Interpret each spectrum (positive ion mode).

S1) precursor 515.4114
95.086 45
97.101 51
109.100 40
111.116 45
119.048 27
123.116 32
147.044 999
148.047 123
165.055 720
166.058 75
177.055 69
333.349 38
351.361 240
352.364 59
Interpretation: Composition C33H55O4+; not identified further. Confidence 0.99. Retention 14.8 min.
Peak formulas, by exact mass: 351.361 C24H47O+; 177.055 C10H9O3+; 165.055 C9H9O3+; 147.044 C9H7O2+; 111.116 C8H15+; 109.100 C8H13+; 97.101 C7H13+; 95.086 C7H11+

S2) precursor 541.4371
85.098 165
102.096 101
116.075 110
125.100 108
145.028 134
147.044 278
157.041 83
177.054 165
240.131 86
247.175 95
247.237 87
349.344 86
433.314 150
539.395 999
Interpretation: Unknown. Retention 14.8 min.

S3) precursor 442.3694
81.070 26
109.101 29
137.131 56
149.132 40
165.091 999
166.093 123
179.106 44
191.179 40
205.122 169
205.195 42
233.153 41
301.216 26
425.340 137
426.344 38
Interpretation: Composition C29H48NO2+; not identified further. Likely class: Prenol lipids. Confidence 0.99. Retention 14.7 min.
Peak formulas, by exact mass: 425.340 C29H45O2+; 233.153 C15H21O2+; 205.195 C15H25+; 205.122 C13H17O2+; 179.106 C11H15O2+; 165.091 C10H13O2+; 137.131 C10H17+

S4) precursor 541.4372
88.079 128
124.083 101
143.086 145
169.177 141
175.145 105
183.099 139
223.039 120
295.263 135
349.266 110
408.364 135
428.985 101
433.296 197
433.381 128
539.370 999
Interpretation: Not annotated. Retention 14.9 min.

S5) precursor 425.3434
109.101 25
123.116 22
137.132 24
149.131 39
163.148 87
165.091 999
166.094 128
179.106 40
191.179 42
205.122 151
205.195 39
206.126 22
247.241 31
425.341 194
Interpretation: Composition C29H45O2+; not identified further. Likely class: Prenol lipids. Confidence 0.99. Retention 14.6 min.
Peak formulas, by exact mass: 425.341 C29H45O2+ precursor; 205.122 C13H17O2+; 191.179 C14H23+; 179.106 C11H15O2+; 165.091 C10H13O2+; 163.148 C12H19+

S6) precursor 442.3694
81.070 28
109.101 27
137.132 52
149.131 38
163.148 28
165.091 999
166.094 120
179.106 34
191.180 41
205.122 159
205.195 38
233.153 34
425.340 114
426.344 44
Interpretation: Composition C29H48NO2+; not identified further. Likely class: Prenol lipids. Confidence 0.99. Retention 14.6 min.
Peak formulas, by exact mass: 425.340 C29H45O2+; 205.122 C13H17O2+; 191.180 C14H23+; 165.091 C10H13O2+; 137.132 C10H17+

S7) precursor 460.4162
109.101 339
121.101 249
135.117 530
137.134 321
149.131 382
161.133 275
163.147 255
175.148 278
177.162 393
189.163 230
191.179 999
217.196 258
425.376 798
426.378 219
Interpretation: C30H54NO2+; most likely C30H50O2 as [M+NH4]+. No structure assigned. Likely class: Prenol lipids. Confidence 0.96. Retention 14.6 min.
Chance of each structure for C30H50O2 [M+NH4]+: diepoxysqualene, CC(=CCCC=C(C)CCC=C(C)CCC1OC1(C)C)CCC=C(C)CCC1OC1(C)C (10%); CC(=CCCC=C(C)CCC1OC1(C)C)CCC=C(C)CCC=C(C)CCC1OC1(C)C (4%); Lup-20(29)-ene-2alpha,3beta-diol, C=C(C)C1CCC2(C)CCC3(C)C(CCC4C5(C)CC(O)C(O)C(C)(C)C5CCC43C)C12 (3%); not listed (83%)
Peak formulas, by exact mass: 425.376 C30H49O+; 217.196 C16H25+; 191.179 C14H23+; 189.163 C14H21+; 177.162 C13H21+; 175.148 C13H19+; 163.147 C12H19+; 161.133 C12H17+; 135.117 C10H15+; 121.101 C9H13+; 109.101 C8H13+

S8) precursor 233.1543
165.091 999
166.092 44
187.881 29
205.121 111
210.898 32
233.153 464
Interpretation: Composition C15H21O2+; not identified further. Confidence 0.98. Retention 14.7 min.
Chance of each structure: Cc1c(C)c2c(c(C)c1O)CCC1(CCC1)O2 as [M+H]+ (9%); 2-ethenyl-2,5,7,8-tetramethyl-3,4-dihydrochromen-6-ol, C=CC1(C)CCc2c(C)c(O)c(C)c(C)c2O1 as [M+H]+ (9%); Cc1c(C)c2c(c(C)c1O)CCC(C)(CCO)O2 as [M+H-H2O]+ (5%); not listed (77%)
Peak formulas, by exact mass: 233.153 C15H21O2+ precursor; 205.121 C13H17O2+; 165.091 C10H13O2+

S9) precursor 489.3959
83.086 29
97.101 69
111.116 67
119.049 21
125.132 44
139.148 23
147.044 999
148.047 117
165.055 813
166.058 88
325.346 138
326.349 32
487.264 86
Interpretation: Composition C31H53O4+; not identified further. Confidence 0.97. Retention 14.7 min.
Peak formulas, by exact mass: 325.346 C22H45O+; 165.055 C9H9O3+; 147.044 C9H7O2+; 125.132 C9H17+; 111.116 C8H15+; 97.101 C7H13+

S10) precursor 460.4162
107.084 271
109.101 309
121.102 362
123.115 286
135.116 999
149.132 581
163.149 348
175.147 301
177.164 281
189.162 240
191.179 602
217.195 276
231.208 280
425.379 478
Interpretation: C30H54NO2+; most likely C30H50O2 as [M+NH4]+. No structure assigned. Likely class: Prenol lipids. Confidence 0.94. Retention 14.5 min.
Chance of each structure for C30H50O2 [M+NH4]+: diepoxysqualene, CC(=CCCC=C(C)CCC=C(C)CCC1OC1(C)C)CCC=C(C)CCC1OC1(C)C (10%); CC(=CCCC=C(C)CCC1OC1(C)C)CCC=C(C)CCC=C(C)CCC1OC1(C)C (4%); Lup-20(29)-ene-2alpha,3beta-diol, C=C(C)C1CCC2(C)CCC3(C)C(CCC4C5(C)CC(O)C(O)C(C)(C)C5CCC43C)C12 (3%); not listed (83%)
Peak formulas, by exact mass: 425.379 C30H49O+; 217.195 C16H25+; 191.179 C14H23+; 189.162 C14H21+; 177.164 C13H21+; 175.147 C13H19+; 163.149 C12H19+; 135.116 C10H15+; 123.115 C9H15+; 121.102 C9H13+; 109.101 C8H13+; 107.084 C8H11+

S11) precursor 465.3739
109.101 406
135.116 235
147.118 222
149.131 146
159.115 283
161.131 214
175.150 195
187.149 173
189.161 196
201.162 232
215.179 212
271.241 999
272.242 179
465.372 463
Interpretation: Best ion formula, uncertain: C32H49O2+. Confidence 0.62. Retention 14.8 min.
Peak formulas, by exact mass: 465.372 C32H49O2+ precursor; 271.241 C20H31+; 215.179 C16H23+; 201.162 C15H21+; 187.149 C14H19+; 161.131 C12H17+; 159.115 C12H15+; 147.118 C11H15+; 135.116 C10H15+; 109.101 C8H13+

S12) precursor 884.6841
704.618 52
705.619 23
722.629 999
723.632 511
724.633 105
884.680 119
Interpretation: Unknown. Retention 14.8 min.

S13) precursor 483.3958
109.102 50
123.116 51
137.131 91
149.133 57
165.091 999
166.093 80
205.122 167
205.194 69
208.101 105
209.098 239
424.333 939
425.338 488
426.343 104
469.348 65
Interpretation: Composition C31H51N2O2+; not identified further. This ion alone may not settle the call. Confidence 0.91. Retention 14.7 min.
Peak formulas, by exact mass: 425.338 C29H45O2+; 424.333 C29H44O2+•; 205.194 C15H25+; 205.122 C13H17O2+; 165.091 C10H13O2+; 137.131 C10H17+; 123.116 C9H15+; 109.102 C8H13+

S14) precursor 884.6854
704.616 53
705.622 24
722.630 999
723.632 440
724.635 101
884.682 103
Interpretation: No confident match or formula. Retention 14.8 min.

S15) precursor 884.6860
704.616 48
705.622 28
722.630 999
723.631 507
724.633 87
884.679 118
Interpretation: No annotation. Retention 14.9 min.

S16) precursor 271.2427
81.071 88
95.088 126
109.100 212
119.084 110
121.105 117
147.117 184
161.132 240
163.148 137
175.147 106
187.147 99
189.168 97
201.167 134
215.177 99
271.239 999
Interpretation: Composition C20H31+; not identified further. Confidence 1.00. Retention 14.9 min.
Peak formulas, by exact mass: 271.239 C20H31+ precursor; 187.147 C14H19+; 175.147 C13H19+; 163.148 C12H19+; 161.132 C12H17+; 147.117 C11H15+; 119.084 C9H11+; 109.100 C8H13+

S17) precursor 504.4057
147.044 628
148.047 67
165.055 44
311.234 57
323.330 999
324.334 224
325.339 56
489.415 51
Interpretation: C31H54NO4+; most likely C31H50O4 as [M+NH4]+. No structure assigned. Confidence 0.95. Retention 14.9 min.
Peak formulas, by exact mass: 323.330 C22H43O+; 165.055 C9H9O3+; 147.044 C9H7O2+

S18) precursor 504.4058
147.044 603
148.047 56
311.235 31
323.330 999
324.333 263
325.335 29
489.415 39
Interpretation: C31H54NO4+; most likely C31H50O4 as [M+NH4]+. No structure assigned. Confidence 0.95. Retention 14.9 min.
Peak formulas, by exact mass: 323.330 C22H43O+; 147.044 C9H7O2+

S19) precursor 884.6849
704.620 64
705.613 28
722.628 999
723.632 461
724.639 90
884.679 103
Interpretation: No annotation. Retention 14.8 min.

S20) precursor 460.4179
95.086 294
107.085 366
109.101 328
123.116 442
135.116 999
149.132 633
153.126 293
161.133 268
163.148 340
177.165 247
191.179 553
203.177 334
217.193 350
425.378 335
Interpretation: C30H54NO2+; most likely C30H50O2 as [M+NH4]+. No structure assigned. Likely class: Prenol lipids. Confidence 0.95. Retention 14.5 min.
Chance of each structure for C30H50O2 [M+NH4]+: diepoxysqualene, CC(=CCCC=C(C)CCC=C(C)CCC1OC1(C)C)CCC=C(C)CCC1OC1(C)C (10%); CC(=CCCC=C(C)CCC1OC1(C)C)CCC=C(C)CCC=C(C)CCC1OC1(C)C (4%); Lup-20(29)-ene-2alpha,3beta-diol, C=C(C)C1CCC2(C)CCC3(C)C(CCC4C5(C)CC(O)C(O)C(C)(C)C5CCC43C)C12 (3%); not listed (83%)
Peak formulas, by exact mass: 425.378 C30H49O+; 217.193 C16H25+; 191.179 C14H23+; 163.148 C12H19+; 153.126 C10H17O+; 135.116 C10H15+; 123.116 C9H15+; 109.101 C8H13+; 107.085 C8H11+; 95.086 C7H11+

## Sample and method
Source: Euphorbia hirta
Instrument: Maxis II q-TOF
Preparation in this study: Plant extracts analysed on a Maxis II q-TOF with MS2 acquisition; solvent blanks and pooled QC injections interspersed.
Material: stem
Dataset: Various plant parts
